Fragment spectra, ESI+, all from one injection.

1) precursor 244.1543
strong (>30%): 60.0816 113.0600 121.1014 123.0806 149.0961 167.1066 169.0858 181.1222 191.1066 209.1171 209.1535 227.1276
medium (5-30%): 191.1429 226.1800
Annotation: Composition C12H22NO4+; not identified further. Confidence 1.00. Eluted at 118 s. Energy setting: 30.

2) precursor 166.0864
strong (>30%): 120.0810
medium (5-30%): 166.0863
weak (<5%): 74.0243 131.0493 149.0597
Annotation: [M+H]+ of Phenylalanine (C9H11NO2); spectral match. NC(Cc1ccccc1)C(=O)O Regioisomers cannot be ruled out by MS2. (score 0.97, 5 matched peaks). Eluted at 118 s. Energy setting: 30.

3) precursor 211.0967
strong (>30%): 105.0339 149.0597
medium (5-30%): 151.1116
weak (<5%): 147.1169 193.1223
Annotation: Composition C11H15O4+; not identified further. Confidence 1.00. Eluted at 119 s. Energy setting: 30.

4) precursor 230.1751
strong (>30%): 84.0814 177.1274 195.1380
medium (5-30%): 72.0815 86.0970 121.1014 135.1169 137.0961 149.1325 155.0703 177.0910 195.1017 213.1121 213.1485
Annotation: Composition C12H24NO3+; not identified further. Confidence 1.00. Eluted at 119 s. Energy setting: 30.

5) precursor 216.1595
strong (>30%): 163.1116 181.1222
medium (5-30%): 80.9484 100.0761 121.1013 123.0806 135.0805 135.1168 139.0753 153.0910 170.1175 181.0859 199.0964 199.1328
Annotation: Ion C11H22NO3+, likely [M+NH4]+ of C11H18O3; structure open. Confidence 0.91. Eluted at 119 s. Energy setting: 30.
Possible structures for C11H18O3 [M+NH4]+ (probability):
  5-(6-oxoheptyl)oxolan-2-one, CC(=O)CCCCCC1CCC(=O)O1: 29%
  undecane-2,5,10-trione, CC(=O)CCCCC(=O)CCC(C)=O: 12%
  CC(=O)CCCCC1OC(=O)CC1C (in silico): 4%
  none of these: 55%

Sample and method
Organism: Homo sapiens
Mass spectrometer: Thermo Q Exactive Orbitrap
Sample: strain: MiaPaCa-2; material: pancreatic cancer cells; extract: methanol/MTBE/water lipid extraction (upper MTBE phase); chromatography: Reversed phase; Cadenza CD-C18 HPLC column (3.0 μm) 2.0 mm i.d. x 150 mm length (Imtakt, CD025)
Project: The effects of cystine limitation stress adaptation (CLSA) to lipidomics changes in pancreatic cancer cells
